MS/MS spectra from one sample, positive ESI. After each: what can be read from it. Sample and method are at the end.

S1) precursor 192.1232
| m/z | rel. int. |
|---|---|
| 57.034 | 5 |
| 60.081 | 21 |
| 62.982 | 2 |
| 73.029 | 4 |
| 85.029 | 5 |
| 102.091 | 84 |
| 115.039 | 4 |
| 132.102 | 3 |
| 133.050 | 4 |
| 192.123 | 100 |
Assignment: Ion formula C8H18NO4+; adduct and structure open. (p = 1.00). Retention 0.2 min.
Peak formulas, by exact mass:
  m/z 57.034 C3H5O+
  m/z 60.081 C3H10N+
  m/z 73.029 C3H5O2+
  m/z 85.029 C4H5O2+
  m/z 102.091 C5H12NO+ (loss of C3H6O3)
  m/z 115.039 C5H7O3+ (loss of C3H11NO)
  m/z 133.050 C5H9O4+ (loss of C3H9N)
  m/z 192.123 C8H18NO4+ (precursor)
Candidates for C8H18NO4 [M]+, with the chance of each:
  10% C[N+](C)(C)CC(O)C(O)C(O)C=O (in silico)
  5% C[N+](C)(C)CC1OC(O)C(O)C1O (in silico)
  85% something else

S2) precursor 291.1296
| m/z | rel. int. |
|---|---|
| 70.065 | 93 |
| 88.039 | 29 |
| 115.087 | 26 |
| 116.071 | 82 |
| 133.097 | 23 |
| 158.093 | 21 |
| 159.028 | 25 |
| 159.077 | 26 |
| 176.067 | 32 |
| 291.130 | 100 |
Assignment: Best structure, with high confidence: Argininosuccinic acid, N=C(NCCCC(N)C(=O)O)NC(CC(=O)O)C(=O)O (C10H18N4O6, [M+H]+). (p = 0.98). Retention 0.3 min.
Peak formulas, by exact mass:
  m/z 70.065 C4H8N+
  m/z 88.039 C3H6NO2+
  m/z 115.087 C5H11N2O+
  m/z 116.071 C5H10NO2+ (piece *CCCC(N)C(=O)O)
  m/z 133.097 C5H13N2O2+ (piece *NCCCC(N)C(=O)O)
  m/z 158.093 C6H12N3O2+ (piece *C(=N)NCCCC(N)C(=O)O)
  m/z 159.028 C6H7O5+
  m/z 159.077 C6H11N2O3+
  m/z 176.067 C5H10N3O4+ (piece *NC(=N)NC(CC(=O)O)C(=O)O)
  m/z 291.130 C10H19N4O6+ (precursor)
Candidates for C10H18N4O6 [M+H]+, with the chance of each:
  98% Argininosuccinic acid, N=C(NCCCC(N)C(=O)O)NC(CC(=O)O)C(=O)O
  2% something else

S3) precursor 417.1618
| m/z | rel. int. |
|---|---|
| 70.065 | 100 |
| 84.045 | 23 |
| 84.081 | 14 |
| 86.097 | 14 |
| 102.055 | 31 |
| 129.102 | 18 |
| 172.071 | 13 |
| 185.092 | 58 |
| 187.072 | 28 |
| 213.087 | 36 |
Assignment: Likely formula C16H24N4O9 ([M+H]+, ion C16H25N4O9+). (p = 0.99). Retention 0.3 min.
Peak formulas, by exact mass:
  m/z 70.065 C4H8N+
  m/z 84.045 C4H6NO+
  m/z 84.081 C5H10N+
  m/z 86.097 C5H12N+
  m/z 102.055 C4H8NO2+
  m/z 129.102 C6H13N2O+
  m/z 172.071 C6H10N3O3+
  m/z 185.092 C8H13N2O3+
  m/z 187.072 C7H11N2O4+
  m/z 213.087 C9H13N2O4+
Candidates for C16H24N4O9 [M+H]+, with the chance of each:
  17% NC(CC(=O)O)C(=O)N1CCCC1C(=O)NC(CCC(=O)O)C(=O)NCC(=O)O (in silico)
  83% something else

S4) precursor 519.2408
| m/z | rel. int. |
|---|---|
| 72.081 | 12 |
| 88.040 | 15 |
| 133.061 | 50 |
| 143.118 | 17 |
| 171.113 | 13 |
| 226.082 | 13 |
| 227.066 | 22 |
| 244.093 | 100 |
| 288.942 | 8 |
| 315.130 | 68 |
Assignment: Likely formula C20H34N6O10 ([M+H]+, ion C20H35N6O10+). (p = 0.97). Retention 0.4 min.
Peak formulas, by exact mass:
  m/z 72.081 C4H10N+
  m/z 88.040 C3H6NO2+
  m/z 133.061 C4H9N2O3+
  m/z 143.118 C7H15N2O+
  m/z 171.113 C8H15N2O2+
  m/z 226.082 C9H12N3O4+
  m/z 227.066 C9H11N2O5+
  m/z 244.093 C9H14N3O5+
Candidates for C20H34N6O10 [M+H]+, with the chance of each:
  20% CC(NC(=O)C(CCC(N)=O)NC(=O)C(N)CC(=O)O)C(=O)NC(C(=O)NC(CO)C(=O)O)C(C)C (in silico)
  80% something else

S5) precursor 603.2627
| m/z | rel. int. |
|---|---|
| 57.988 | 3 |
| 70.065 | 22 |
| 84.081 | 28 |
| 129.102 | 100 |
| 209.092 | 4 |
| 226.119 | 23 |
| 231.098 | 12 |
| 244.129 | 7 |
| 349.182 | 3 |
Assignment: Likely formula C24H38N6O12 ([M+H]+, ion C24H39N6O12+). (p = 0.99). Retention 0.4 min.
Peak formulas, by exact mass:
  m/z 70.065 C4H8N+
  m/z 84.081 C5H10N+
  m/z 129.102 C6H13N2O+
  m/z 209.092 C10H13N2O3+
  m/z 226.119 C10H16N3O3+
  m/z 231.098 C9H15N2O5+
  m/z 244.129 C10H18N3O4+
Candidates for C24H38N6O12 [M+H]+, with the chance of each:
  10% NCCCCC(NC(=O)C(N)CC(=O)O)C(=O)NC(CCC(=O)O)C(=O)N1CCCC1C(=O)NC(CC(=O)O)C(=O)O (in silico)
  90% something else

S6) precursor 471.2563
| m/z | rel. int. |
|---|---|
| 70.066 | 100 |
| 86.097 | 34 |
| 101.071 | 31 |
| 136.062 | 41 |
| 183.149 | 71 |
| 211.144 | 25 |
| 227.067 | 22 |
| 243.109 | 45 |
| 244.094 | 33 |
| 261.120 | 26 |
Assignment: Likely formula C20H34N6O7 ([M+H]+, ion C20H35N6O7+). (p = 0.99). Retention 0.4 min.
Peak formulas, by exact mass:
  m/z 70.066 C4H8N+
  m/z 86.097 C5H12N+
  m/z 101.071 C4H9N2O+
  m/z 136.062 C5H6N5+
  m/z 183.149 C10H19N2O+
  m/z 211.144 C11H19N2O2+
  m/z 243.109 C9H15N4O4+
  m/z 244.094 C9H14N3O5+
  m/z 261.120 C9H17N4O5+
Candidates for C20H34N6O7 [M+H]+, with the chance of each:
  16% CCC(C)C(NC(=O)C1CCCN1)C(=O)NC(CCC(N)=O)C(=O)NC(CC(N)=O)C(=O)O (in silico)
  84% something else

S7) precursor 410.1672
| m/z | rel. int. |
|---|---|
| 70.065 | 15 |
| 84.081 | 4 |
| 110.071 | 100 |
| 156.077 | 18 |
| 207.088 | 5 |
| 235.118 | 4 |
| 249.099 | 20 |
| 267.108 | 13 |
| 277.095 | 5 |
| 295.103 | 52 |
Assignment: Likely formula C17H23N5O7 ([M+H]+, ion C17H24N5O7+). Likely class: Polypeptides. (p = 0.99). Retention 0.4 min.
Peak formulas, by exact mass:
  m/z 70.065 C4H8N+
  m/z 84.081 C5H10N+
  m/z 110.071 C5H8N3+
  m/z 156.077 C6H10N3O2+
  m/z 207.088 C9H11N4O2+
  m/z 235.118 C10H19O6+
  m/z 249.099 C11H13N4O3+
  m/z 295.103 C12H15N4O5+
Candidates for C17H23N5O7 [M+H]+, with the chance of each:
  22% CC(=O)NC(CC(=O)O)C(=O)NC(Cc1cnc[nH]1)C(=O)N1CCCC1C(=O)O (in silico)
  78% something else

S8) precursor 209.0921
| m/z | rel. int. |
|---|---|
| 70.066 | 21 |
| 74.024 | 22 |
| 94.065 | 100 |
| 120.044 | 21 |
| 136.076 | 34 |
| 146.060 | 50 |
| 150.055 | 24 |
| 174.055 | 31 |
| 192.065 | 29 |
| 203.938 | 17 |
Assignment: [M+H]+, C10H12N2O3, Nc1ccccc1C(=O)CC(N)C(=O)O, Kynurenine [level 2]. Retention 0.5 min.
Peak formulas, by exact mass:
  m/z 74.024 C2H4NO2+
  m/z 94.065 C6H8N+ (piece *c1ccccc1N)
  m/z 120.044 C7H6NO+ (piece *C(=O)c1ccccc1N)
  m/z 136.076 C8H10NO+ (piece *CC(=O)c1ccccc1N)
  m/z 146.060 C9H8NO+ (loss of CH5NO2)
  m/z 150.055 C8H8NO2+ (loss of C2H5NO)
  m/z 174.055 C10H8NO2+ (loss of H2O + NH3)
  m/z 192.065 C10H10NO3+ (loss of NH3)

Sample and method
Organism or sample type: Mus musculus
Mass spectrometer: Q Exactive
Sample: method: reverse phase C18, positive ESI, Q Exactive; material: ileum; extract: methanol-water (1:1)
Project: ABX 3D Mouse Plates 1-16
